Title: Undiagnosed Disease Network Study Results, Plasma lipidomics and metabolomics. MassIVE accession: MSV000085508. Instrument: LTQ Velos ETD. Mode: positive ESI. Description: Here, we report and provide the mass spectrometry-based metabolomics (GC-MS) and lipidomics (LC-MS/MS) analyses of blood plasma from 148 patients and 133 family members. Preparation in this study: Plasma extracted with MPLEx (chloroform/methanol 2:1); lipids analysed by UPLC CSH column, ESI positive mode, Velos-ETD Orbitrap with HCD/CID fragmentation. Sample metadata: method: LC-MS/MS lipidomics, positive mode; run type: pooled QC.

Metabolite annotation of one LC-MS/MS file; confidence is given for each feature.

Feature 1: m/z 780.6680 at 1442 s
**minor** 602.6233 [C41H80NO+],265.2714,250.2528 [C17H32N+]
**moderate** 282.2787 [C18H36NO+],252.2684 [C17H34N+]
**major** 264.2679 [C18H34N+]
Interpretation: C47H90NO7+; most likely C47H91NO8 as [M+H-H2O]+. No structure assigned. Likely class: Sphingolipids.

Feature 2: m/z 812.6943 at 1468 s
**minor** 632.6360
**moderate** 282.2777 [C18H36NO+],252.2679 [C17H34N+]
**major** 264.2676 [C18H34N+],184.0728
Interpretation: Level 3: HexCer 18:1;O2/24:0 | C48H93NO8 | [M+H]+. Double-bond positions are not determined.

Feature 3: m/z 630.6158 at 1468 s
**moderate** 282.2784 [C18H36NO+],252.2682 [C17H34N+]
**major** 264.2677 [C18H34N+]
Interpretation: [M+H-H2O]+ of Cer 18:1;O2/24:1, C42H81NO3 (rule-based lipid annotation). Double-bond positions are not determined.

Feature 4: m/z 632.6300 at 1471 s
**minor** 614.6208 [C42H80NO+],283.2817,266.2738,253.2714
**moderate** 282.2784 [C18H36NO+],265.2710,252.2681 [C17H34N+]
**major** 264.2678 [C18H34N+]
Interpretation: [M+H-H2O]+ of Cer 18:1;O2/24:0, C42H83NO3 (rule-based lipid annotation).

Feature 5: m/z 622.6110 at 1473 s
**minor** 604.6041,558.3466,406.8411,376.3631,158.1107,123.1146,99.0433 [C5H7O2+],97.0647 [C6H9O+]
**moderate** 622.6102 [precursor],300.2886 [C18H38NO2+],282.2789 [C18H36NO+],252.2671 [C17H34N+],236.2370 [C16H30N+]
**major** 264.2676 [C18H34N+]
Interpretation: [M+H]+ of Cer 40:1;O2, C40H79NO3 (rule-based lipid annotation). Sum composition; the individual chains are not resolved.

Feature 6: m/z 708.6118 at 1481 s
**minor** 409.3304 [C25H45O4+],137.1322 [C10H17+],127.1115 [C8H15O+],123.1165 [C9H15+]
**moderate** 547.4710 [C35H63O4+],463.3770 [C29H51O4+],263.2362 [C18H31O+],183.1739 [C12H23O+],155.1426 [C10H19O+],109.1008 [C8H13+],95.0850 [C7H11+]
**major** 519.4396 [C33H59O4+],491.4084 [C31H55O4+],411.3456 [C25H47O4+]
Interpretation: Lipid: TG 40:2 (C43H78O6, [M+NH4]+). Only the total of carbons and double bonds is known.

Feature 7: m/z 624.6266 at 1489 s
**minor** 588.6074 [C40H78NO+],302.3048 [C18H40NO2+]
**moderate** 340.3567 [C22H46NO+],284.2943 [C18H38NO+],266.2838 [C18H36N+]
**major** 606.6169 [C40H80NO2+]
Interpretation: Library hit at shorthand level: Cer 40:0;O2 | C40H81NO3 | [M+H]+.

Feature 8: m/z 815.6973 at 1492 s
**minor** 796.8538,755.6205,674.7614
**moderate** 797.7873
**major** 184.0724 [C5H15NO4P+]
Interpretation: [M+H]+ of SM 42:1;O2, C47H95N2O6P (rule-based lipid annotation).

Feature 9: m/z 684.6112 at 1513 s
**minor** 495.4397 [C31H59O4+],211.2052 [C14H27O+],123.1165 [C9H15+]
**moderate** 468.4117,440.3807,183.1740 [C12H23O+],109.1008 [C8H13+],95.0851 [C7H11+]
**major** 467.4081 [C29H55O4+],439.3772 [C27H51O4+]
Interpretation: triacylglycerol; TG 38:0; C41H78O6; [M+NH4]+. Sum composition; the individual chains are not resolved.

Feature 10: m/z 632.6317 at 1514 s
**minor** 632.6337 [precursor],296.2940 [C19H38NO+],266.2836 [C18H36N+]
**moderate** 282.2785 [C18H36NO+],278.2838 [C19H36N+],252.2683 [C17H34N+]
**major** 264.2679 [C18H34N+]
Interpretation: Level 3: Cer 42:1;O2 | C42H83NO3 | [M+H-H2O]+.

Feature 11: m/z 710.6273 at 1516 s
**minor** 343.2234
**moderate** 522.4588,494.4273,465.3931 [C29H53O4+],439.3773 [C27H51O4+],412.3498,265.2520 [C18H33O+],183.1741 [C12H23O+],155.1428 [C10H19O+],109.1009 [C8H13+],95.0851 [C7H11+]
**major** 521.4554 [C33H61O4+],493.4245 [C31H57O4+],411.3459 [C25H47O4+]
Interpretation: [M+NH4]+ of TG 40:1, C43H80O6 (rule-based lipid annotation). Sum composition; the individual chains are not resolved.

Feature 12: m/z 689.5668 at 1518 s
**minor** 523.4715 [C33H63O4+],517.4216 [C31H58NaO4+],495.4397 [C31H59O4+],461.3589 [C27H50NaO4+],433.3281 [C25H46NaO4+],411.3457 [C25H47O4+],211.2052 [C14H27O+],183.1740 [C12H23O+],109.1009 [C8H13+],95.0851 [C7H11+]
**moderate** 489.3906 [C29H54NaO4+],467.4081 [C29H55O4+],439.3773 [C27H51O4+]
**major** 689.5673 [precursor]
Interpretation: Tentative composition C41H78NaO6+.

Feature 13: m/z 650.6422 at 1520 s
**minor** 632.6395,616.0611,604.6000 [C40H78NO2+],560.1216,438.8166,399.3578,312.7733,252.2703,171.0877,138.0252
**moderate** 650.6422 [precursor],300.2937,282.2783 [C18H36NO+]
**major** 264.2678 [C18H34N+]
Interpretation: Fragments are those of a ceramide. Mass fits Cer 18:1;O2/24:0, C42H83NO3, as [M+H]+.

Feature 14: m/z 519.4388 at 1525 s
**minor** 245.2258 [C18H29+],161.1321 [C12H17+],147.1166 [C11H15+],137.1322 [C10H17+],135.1166 [C10H15+],121.1008 [C9H13+],97.1007 [C7H13+],93.0694 [C7H9+]
**moderate** 263.2364 [C18H31O+],183.1740 [C12H23O+],123.1165 [C9H15+],109.1008 [C8H13+]
**major** 519.4398 [precursor],95.0850 [C7H11+]
Interpretation: Composition C33H59O4+; not identified further.

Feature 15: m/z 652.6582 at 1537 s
**minor** 616.6387 [C42H82NO+],302.3048 [C18H40NO2+]
**moderate** 368.3880 [C24H50NO+],284.2944 [C18H38NO+],266.2838 [C18H36N+]
**major** 634.6481 [C42H84NO2+]
Interpretation: Lipid Cer 42:0;O2 (C42H85NO3, [M+H]+), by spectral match. Only the total of carbons and double bonds is known.

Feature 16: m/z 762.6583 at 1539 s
**moderate** 601.5169 [C39H69O4+],575.5015 [C37H67O4+],573.4860 [C37H65O4+],545.4548 [C35H61O4+],517.4240 [C33H57O4+],489.3929 [C31H53O4+],465.3929 [C29H53O4+],463.3772 [C29H51O4+],261.2206 [C18H29O+],135.1165 [C10H15+],121.1009 [C9H13+],109.1008 [C8H13+],95.0850 [C7H11+]
**major** 467.4080 [C29H55O4+]
Interpretation: triacylglycerol; TG 44:3; C47H84O6; [M+NH4]+.

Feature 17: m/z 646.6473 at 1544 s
**minor** 292.2994 [C20H38N+],278.2839 [C19H36N+]
**moderate** 282.2785 [C18H36NO+],252.2683 [C17H34N+]
**major** 264.2679 [C18H34N+]
Interpretation: [M+H-H2O]+ of Cer 18:1;O2/25:0, C43H85NO3 (rule-based lipid annotation). Double-bond positions are not determined.

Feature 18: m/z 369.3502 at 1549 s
**minor** 259.2415 [C19H31+],257.2259 [C19H29+],243.2101 [C18H27+],215.1790 [C16H23+],203.1789 [C15H23+],189.1635 [C14H21+],175.1478 [C13H19+],149.1322 [C11H17+],109.1008 [C8H13+],95.0850 [C7H11+]
**moderate** 161.1322 [C12H17+],147.1166 [C11H15+],135.1166 [C10H15+]
**major** 369.3507 [precursor]
Interpretation: Composition C27H45+; not identified further.

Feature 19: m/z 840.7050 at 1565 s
**moderate** 543.4397 [C35H59O4+],337.2731 [C21H37O3+],257.2106 [C15H29O3+],203.1792 [C15H23+],161.1322 [C12H17+],135.1166 [C10H15+],133.1009 [C10H13+],123.1166 [C9H15+],121.1009 [C9H13+],119.0852 [C9H11+],109.1009 [C8H13+],105.0695 [C8H9+],95.0851 [C7H11+]
**major** 519.4401 [C33H59O4+]
Interpretation: triacylglycerol; TG 50:6; C53H90O6; [M+NH4]+. Only the total of carbons and double bonds is known.

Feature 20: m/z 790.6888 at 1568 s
**moderate** 602.5219,573.4868 [C37H65O4+],519.4407 [C33H59O4+],494.4278,492.4127,265.2523 [C18H33O+],263.2367 [C18H31O+],155.1429 [C10H19O+],121.1011 [C9H13+],109.1010 [C8H13+],95.0852 [C7H11+]
**major** 601.5184 [C39H69O4+],493.4249 [C31H57O4+],491.4095 [C31H55O4+]
Interpretation: [M+NH4]+ of TG 46:3, C49H88O6 (rule-based lipid annotation). Only the total of carbons and double bonds is known.
